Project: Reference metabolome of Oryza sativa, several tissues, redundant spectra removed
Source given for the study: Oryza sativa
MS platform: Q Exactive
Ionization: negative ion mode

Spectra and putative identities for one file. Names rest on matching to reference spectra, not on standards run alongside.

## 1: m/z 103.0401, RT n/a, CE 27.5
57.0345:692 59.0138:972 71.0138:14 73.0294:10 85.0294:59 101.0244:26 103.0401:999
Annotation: The ion is C4H7O3-.
Peak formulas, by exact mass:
  57.0345: C3H5O- (CH2O2 lost)
  59.0138: C2H3O2- (C2H4O lost)
  85.0294: C4H5O2- (H2O lost)
  103.0401: C4H7O3- (precursor)

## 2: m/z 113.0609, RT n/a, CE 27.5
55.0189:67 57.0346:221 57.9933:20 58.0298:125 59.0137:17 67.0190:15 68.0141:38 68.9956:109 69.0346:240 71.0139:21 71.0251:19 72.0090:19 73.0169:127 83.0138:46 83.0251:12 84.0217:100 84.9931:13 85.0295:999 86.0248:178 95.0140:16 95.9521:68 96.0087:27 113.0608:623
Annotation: Ion C6H9O2-, likely [M-H]- of C6H10O2; structure open.
Peak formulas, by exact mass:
  55.0189: C3H3O- (C3H6O lost)
  57.0346: C3H5O- (C3H4O lost)
  69.0346: C4H5O- (C2H4O lost)
  83.0138: C4H3O2- (C2H6 lost)
  85.0295: C4H5O2- (C2H4 lost)
  113.0608: C6H9O2- (precursor)
Chance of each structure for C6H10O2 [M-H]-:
  0.44 Ethyl methacrylate, C=C(C)C(=O)OCC
  0.10 Ethyl crotonate, CC=CC(=O)OCC
  0.09 2-Hexenoic acid, CCCC=CC(=O)O
  0.07 3-ethoxy-2-methylprop-2-enal, CCOC=C(C)C=O
  0.30 something else

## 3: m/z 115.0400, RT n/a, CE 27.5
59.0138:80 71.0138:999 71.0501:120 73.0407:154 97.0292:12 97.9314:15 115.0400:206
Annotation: Best formula C5H8O3 as [M-H]-; not identified further.
Peak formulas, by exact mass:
  59.0138: C2H3O2- (C3H4O lost)
  71.0138: C3H3O2- (C2H4O lost)
  71.0501: C4H7O- (CO2 lost)
  115.0400: C5H7O3- (precursor)

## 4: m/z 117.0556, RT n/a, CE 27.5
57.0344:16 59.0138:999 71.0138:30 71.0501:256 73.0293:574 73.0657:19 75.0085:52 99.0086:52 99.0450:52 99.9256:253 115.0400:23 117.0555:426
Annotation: The ion is C5H9O3-.
Peak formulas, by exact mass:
  59.0138: C2H3O2- (C3H6O lost)
  71.0501: C4H7O- (CH2O2 lost)
  73.0293: C3H5O2- (C2H4O lost)
  75.0085: C2H3O3- (C3H6 lost)
  99.0450: C5H7O2- (H2O lost)
  117.0555: C5H9O3- (precursor)

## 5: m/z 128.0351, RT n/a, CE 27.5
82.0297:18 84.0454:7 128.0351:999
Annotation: The ion is C5H6NO3-.
Peak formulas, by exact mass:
  82.0297: C4H4NO- (CH2O2 lost)
  84.0454: C4H6NO- (CO2 lost)
  128.0351: C5H6NO3- (precursor)

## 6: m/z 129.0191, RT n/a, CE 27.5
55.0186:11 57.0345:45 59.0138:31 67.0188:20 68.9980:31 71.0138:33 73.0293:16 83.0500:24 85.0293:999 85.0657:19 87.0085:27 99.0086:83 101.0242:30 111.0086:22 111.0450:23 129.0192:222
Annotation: Ion C5H5O4-, likely [M-H]- of C5H6O4; structure open.
Peak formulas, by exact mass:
  57.0345: C3H5O- (C2O3 lost)
  85.0293: C4H5O2- (CO2 lost)
  99.0086: C4H3O3- (CH2O lost)
  129.0192: C5H5O4- (precursor)
Chance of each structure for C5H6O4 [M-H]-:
  0.41 Citraconic acid, CC(=CC(=O)O)C(=O)O
  0.07 2-methyl-3,4-dioxobutanoic acid, CC(C(=O)O)C(=O)C=O
  0.04 O=C1CCC(C(=O)O)O1
  0.04 2,5-dioxopentanoic acid, O=CCCC(=O)C(=O)O
  0.44 something else

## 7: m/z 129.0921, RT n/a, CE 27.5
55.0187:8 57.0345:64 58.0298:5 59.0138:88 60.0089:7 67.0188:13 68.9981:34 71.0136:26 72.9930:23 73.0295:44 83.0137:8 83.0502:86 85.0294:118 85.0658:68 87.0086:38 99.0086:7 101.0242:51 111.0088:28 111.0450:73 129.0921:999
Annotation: Ion C7H13O2-, likely [M-H]- of C7H14O2; structure open.
Peak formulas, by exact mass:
  55.0187: C3H3O- (C4H10O lost)
  57.0345: C3H5O- (C4H8O lost)
  59.0138: C2H3O2- (C5H10 lost)
  67.0188: C4H3O- (C3H10O lost)
  71.0136: C3H3O2- (C4H10 lost)
  73.0295: C3H5O2- (C4H8 lost)
  83.0502: C5H7O- (C2H6O lost)
  85.0294: C4H5O2- (C3H8 lost)
  85.0658: C5H9O- (C2H4O lost)
  129.0921: C7H13O2- (precursor)

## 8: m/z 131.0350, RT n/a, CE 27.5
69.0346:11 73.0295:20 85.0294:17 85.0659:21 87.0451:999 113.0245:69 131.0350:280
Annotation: Ion C5H7O4-, likely [M-H]- of C5H8O4; structure open.
Peak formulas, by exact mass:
  87.0451: C4H7O2- (CO2 lost)
  113.0245: C5H5O3- (H2O lost)
  131.0350: C5H7O4- (precursor)
Chance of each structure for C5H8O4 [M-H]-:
  0.39 Glutaric acid, O=C(O)CCCC(=O)O
  0.07 2,3-dihydroxypent-2-enoic acid, CCC(O)=C(O)C(=O)O
  0.06 2-hydroxy-2-methyl-3-oxobutanoic acid, CC(=O)C(C)(O)C(=O)O
  0.48 something else

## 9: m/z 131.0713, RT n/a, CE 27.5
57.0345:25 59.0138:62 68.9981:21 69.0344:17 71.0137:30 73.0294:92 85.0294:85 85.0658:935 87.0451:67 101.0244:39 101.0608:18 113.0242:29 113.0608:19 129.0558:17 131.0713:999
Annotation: The ion is C6H11O3-.
Peak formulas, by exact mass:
  59.0138: C2H3O2- (C4H8O lost)
  73.0294: C3H5O2- (C3H6O lost)
  85.0294: C4H5O2- (C2H6O lost)
  85.0658: C5H9O- (CH2O2 lost)
  87.0451: C4H7O2- (C2H4O lost)
  101.0244: C4H5O3- (C2H6 lost)
  131.0713: C6H11O3- (precursor)

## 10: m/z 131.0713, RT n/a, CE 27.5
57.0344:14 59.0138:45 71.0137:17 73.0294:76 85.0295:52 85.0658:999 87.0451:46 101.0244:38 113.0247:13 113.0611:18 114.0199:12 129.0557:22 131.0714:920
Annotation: The ion is C6H11O3-.
Peak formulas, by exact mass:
  59.0138: C2H3O2- (C4H8O lost)
  73.0294: C3H5O2- (C3H6O lost)
  85.0295: C4H5O2- (C2H6O lost)
  85.0658: C5H9O- (CH2O2 lost)
  87.0451: C4H7O2- (C2H4O lost)
  131.0714: C6H11O3- (precursor)

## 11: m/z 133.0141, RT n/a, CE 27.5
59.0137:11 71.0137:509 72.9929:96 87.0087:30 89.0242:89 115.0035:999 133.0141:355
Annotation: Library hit: Malic acid; C4H6O5; [M-H]-; C(=O)(O)CC(O)C(=O)O.
Peak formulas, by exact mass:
  71.0137: C3H3O2- (CH2O3 lost)
  72.9929: C2HO3- (C2H4O2 lost)
  87.0087: C3H3O3- (CH2O2 lost)
  89.0242: C3H5O3- (CO2 lost)
  115.0035: C4H3O4- (H2O lost)
  133.0141: C4H5O5- (precursor)

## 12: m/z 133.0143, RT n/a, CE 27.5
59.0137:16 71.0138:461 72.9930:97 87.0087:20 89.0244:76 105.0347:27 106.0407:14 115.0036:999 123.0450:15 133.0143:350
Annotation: Putatively Malic acid (C4H6O5, [M-H]-): O=C(O)CC(O)C(=O)O.
Peak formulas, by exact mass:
  71.0138: C3H3O2- (CH2O3 lost)
  72.9930: C2HO3- (C2H4O2 lost)
  87.0087: C3H3O3- (CH2O2 lost)
  89.0244: C3H5O3- (CO2 lost)
  115.0036: C4H3O4- (H2O lost)
  133.0143: C4H5O5- (precursor)

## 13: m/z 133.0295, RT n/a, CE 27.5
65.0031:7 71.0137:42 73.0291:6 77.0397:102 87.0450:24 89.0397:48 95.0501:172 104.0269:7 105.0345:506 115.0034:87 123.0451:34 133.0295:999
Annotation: Ion C8H5O2-, likely [M-H]- of C8H6O2; structure open.
Peak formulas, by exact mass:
  77.0397: C6H5- (C2O2 lost)
  89.0397: C7H5- (CO2 lost)
  105.0345: C7H5O- (CO lost)
  133.0295: C8H5O2- (precursor)
Chance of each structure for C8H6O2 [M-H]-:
  0.09 2-hydroxybicyclo[4.2.0]octa-1(6),2,4-trien-7-one, O=C1Cc2c(O)cccc21
  0.03 Benzofuran-5-ol, Oc1ccc2occc2c1
  0.88 something else

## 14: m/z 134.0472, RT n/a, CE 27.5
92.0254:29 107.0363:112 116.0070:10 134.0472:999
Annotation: Adenine, Nc1nc[nH]c2ncnc1-2; C5H5N5, [M-H]-. No standard was run.
Peak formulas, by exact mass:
  92.0254: C4H2N3- (CH2N2 lost)
  107.0363: C4H3N4- (HCN lost)
  134.0472: C5H4N5- (precursor)
Chance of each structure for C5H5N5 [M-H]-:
  0.94 Adenine, Nc1nc[nH]c2ncnc1-2
  0.06 something else

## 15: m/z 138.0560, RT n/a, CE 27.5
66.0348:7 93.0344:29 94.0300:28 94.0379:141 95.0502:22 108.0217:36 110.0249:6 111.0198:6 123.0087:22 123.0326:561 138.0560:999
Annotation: The ion is C7H8NO2-.
Peak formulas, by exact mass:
  93.0344: C6H5O- (CH3NO lost)
  94.0300: C5H4NO- (C2H4O lost)
  123.0326: C6H5NO2-•
  138.0560: C7H8NO2- (precursor)

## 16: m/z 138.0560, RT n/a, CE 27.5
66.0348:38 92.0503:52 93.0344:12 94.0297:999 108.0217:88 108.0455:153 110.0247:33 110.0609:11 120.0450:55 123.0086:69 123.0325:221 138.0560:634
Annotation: The ion is C7H8NO2-.
Peak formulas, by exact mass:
  92.0503: C6H6N- (CH2O2 lost)
  94.0297: C5H4NO- (C2H4O lost)
  108.0455: C6H6NO- (CH2O lost)
  120.0450: C7H6NO- (H2O lost)
  123.0325: C6H5NO2-•
  138.0560: C7H8NO2- (precursor)

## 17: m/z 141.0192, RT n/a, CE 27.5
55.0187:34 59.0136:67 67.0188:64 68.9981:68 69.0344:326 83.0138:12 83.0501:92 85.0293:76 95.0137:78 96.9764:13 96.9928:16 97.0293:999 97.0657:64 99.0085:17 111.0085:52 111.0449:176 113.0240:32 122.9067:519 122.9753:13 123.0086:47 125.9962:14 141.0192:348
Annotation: The ion is C6H5O4-.
Peak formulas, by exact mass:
  59.0136: C2H3O2- (C4H2O2 lost)
  67.0188: C4H3O- (C2H2O3 lost)
  68.9981: C3HO2- (C3H4O2 lost)
  69.0344: C4H5O- (C2O3 lost)
  85.0293: C4H5O2- (C2O2 lost)
  95.0137: C5H3O2- (CH2O2 lost)
  97.0293: C5H5O2- (CO2 lost)
  111.0085: C5H3O3- (CH2O lost)
  141.0192: C6H5O4- (precursor)

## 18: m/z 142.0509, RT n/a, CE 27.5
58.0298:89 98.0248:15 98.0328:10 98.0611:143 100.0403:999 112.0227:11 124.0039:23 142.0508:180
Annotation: Ion C6H8NO3-, likely [M-H]- of C6H9NO3; structure open. Likely class: Carboxylic acids and derivatives.
Peak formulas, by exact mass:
  58.0298: C2H4NO- (C4H4O2 lost)
  98.0611: C5H8NO- (CO2 lost)
  100.0403: C4H6NO2- (C2H2O lost)
  142.0508: C6H8NO3- (precursor)
Chance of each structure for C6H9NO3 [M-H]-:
  0.18 1-acetylazetidine-2-carboxylic acid, CC(=O)N1CCC1C(=O)O
  0.06 1-acetamidocyclopropane-1-carboxylic acid, CC(=O)NC1(C(=O)O)CC1
  0.04 2-acetamidobut-2-enoic acid, CC=C(NC(C)=O)C(=O)O
  0.72 something else
